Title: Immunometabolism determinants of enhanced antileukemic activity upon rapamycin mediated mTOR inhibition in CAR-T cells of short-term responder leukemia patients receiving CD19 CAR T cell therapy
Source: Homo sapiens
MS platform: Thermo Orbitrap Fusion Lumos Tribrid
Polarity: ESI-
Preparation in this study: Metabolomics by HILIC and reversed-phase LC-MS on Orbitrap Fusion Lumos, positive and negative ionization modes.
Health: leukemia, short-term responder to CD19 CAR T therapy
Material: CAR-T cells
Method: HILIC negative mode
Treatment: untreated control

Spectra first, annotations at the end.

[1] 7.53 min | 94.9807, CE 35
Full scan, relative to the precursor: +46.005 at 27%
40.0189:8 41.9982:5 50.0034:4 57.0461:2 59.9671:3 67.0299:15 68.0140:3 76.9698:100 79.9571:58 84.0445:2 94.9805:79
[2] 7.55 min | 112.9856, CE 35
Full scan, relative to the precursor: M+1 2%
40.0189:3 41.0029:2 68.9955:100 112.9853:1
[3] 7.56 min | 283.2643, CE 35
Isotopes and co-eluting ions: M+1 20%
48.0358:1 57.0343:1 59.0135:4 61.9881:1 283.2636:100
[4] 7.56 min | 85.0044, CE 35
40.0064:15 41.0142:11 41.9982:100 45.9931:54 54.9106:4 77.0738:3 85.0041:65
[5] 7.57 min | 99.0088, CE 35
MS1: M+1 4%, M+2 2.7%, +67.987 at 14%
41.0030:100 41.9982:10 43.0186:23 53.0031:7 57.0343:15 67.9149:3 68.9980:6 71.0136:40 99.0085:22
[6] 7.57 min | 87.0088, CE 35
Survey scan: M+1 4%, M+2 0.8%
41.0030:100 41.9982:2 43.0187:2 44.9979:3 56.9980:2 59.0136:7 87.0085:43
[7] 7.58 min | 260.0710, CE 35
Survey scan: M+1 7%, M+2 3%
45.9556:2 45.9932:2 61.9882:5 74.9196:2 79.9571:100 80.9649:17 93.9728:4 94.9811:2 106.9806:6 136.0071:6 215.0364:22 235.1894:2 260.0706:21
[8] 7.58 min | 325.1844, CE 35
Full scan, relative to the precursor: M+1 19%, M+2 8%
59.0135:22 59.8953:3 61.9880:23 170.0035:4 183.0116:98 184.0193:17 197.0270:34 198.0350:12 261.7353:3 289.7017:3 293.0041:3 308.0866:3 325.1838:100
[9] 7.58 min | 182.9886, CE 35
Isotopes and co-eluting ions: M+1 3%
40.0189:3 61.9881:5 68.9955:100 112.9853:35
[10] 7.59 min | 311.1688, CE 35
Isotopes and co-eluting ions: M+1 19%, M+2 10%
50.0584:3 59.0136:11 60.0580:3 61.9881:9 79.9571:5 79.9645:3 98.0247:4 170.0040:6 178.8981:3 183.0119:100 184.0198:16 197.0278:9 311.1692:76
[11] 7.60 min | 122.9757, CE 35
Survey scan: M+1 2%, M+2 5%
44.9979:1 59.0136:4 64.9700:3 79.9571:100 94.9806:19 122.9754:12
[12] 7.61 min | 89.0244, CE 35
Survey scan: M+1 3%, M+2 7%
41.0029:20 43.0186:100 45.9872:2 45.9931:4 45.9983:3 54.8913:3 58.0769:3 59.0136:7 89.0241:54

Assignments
1 (94.9807): Composition CH3O3S-; not identified further. Possibly formed in the source.
Peaks: 76.9698 CHO2S- loss of H2O; 94.9805 CH3O3S- precursor
2 (112.9856): Composition C2F3O2-; not identified further. Likely class: Carboxylic acids and derivatives. Possibly formed in the source.
Peaks: 68.9955 CF3- loss of CO2; 112.9853 C2F3O2- precursor
3 (283.2643): Composition C18H35O2-; not identified further.
Peaks: 57.0343 C3H5O-; 59.0135 C2H3O2-; 283.2636 C18H35O2- precursor
4 (85.0044): Composition C2HN2O2-; not identified further.
Peaks: 41.9982 CNO- loss of HNCO; 85.0041 C2HN2O2- precursor
5 (99.0088): Composition C4H3O3-; not identified further.
Peaks: 41.0030 C2HO- loss of C2H2O2; 43.0186 C2H3O- loss of C2O2; 53.0031 C3HO- loss of CH2O2; 68.9980 C3HO2- loss of CH2O; 71.0136 C3H3O2- loss of CO; 99.0085 C4H3O3- precursor
6 (87.0088): Composition C3H3O3-; not identified further.
Peaks: 41.0030 C2HO- loss of CH2O2; 59.0136 C2H3O2- loss of CO; 87.0085 C3H3O3- precursor
7 (260.0710): C9H14N3O4S-; most likely C9H15N3O4S as [M-H]-. No structure assigned.
Peaks: 80.9649 HO3S-; 106.9806 C2H3O3S-; 136.0071 C3H6NO3S-; 215.0364 C7H9N3O3S-•; 260.0706 C9H14N3O4S- precursor
8 (325.1844): Composition C18H29O3S-; not identified further.
Peaks: 59.0135 C2H3O2-; 183.0116 C8H7O3S-; 184.0193 C8H8O3S-•; 197.0270 C9H9O3S-; 198.0350 C9H10O3S-•; 325.1838 C18H29O3S- precursor
9 (182.9886): Composition C3HF6O2-; not identified further. Likely class: Organooxygen compounds.
Peaks: 68.9955 CF3-; 112.9853 C2F3O2- loss of CHF3
10 (311.1688): C17H27O3S-; most likely C17H28O3S as [M-H]-. No structure assigned.
Chance of each structure for C17H28O3S [M-H]-: 4-undecan-3-ylbenzenesulfonic acid, CCCCCCCCC(CC)c1ccc(S(=O)(=O)O)cc1: 13%; 4-undecan-6-ylbenzenesulfonic acid, CCCCCC(CCCCC)c1ccc(S(=O)(=O)O)cc1: 11%; C11-LAS, CCCCCCC(CCCC)c1ccc(S(=O)(=O)O)cc1: 7%; 4-undecan-2-ylbenzenesulfonic acid, CCCCCCCCCC(C)c1ccc(S(=O)(=O)O)cc1: 7%; none of these: 62%
Peaks: 59.0136 C2H3O2-; 183.0119 C8H7O3S-; 184.0198 C8H8O3S-•; 197.0278 C9H9O3S-; 311.1692 C17H27O3S- precursor
11 (122.9757): C2H3O4S-; most likely C2H4O4S as [M-H]-. No structure assigned.
Chance of each structure for C2H4O4S [M-H]-: Sulfoacetaldehyde, O=CCS(=O)(=O)O: 48%; oxirane-2-sulfonic acid, O=S(=O)(O)C1CO1: 4%; none of these: 48%
Peaks: 59.0136 C2H3O2- loss of O2S; 94.9806 CH3O3S- loss of CO; 122.9754 C2H3O4S- precursor
12 (89.0244): Composition C3H5O3-; not identified further.
Peaks: 41.0029 C2HO- loss of CH4O2; 43.0186 C2H3O- loss of CH2O2; 59.0136 C2H3O2- loss of CH2O; 89.0241 C3H5O3- precursor
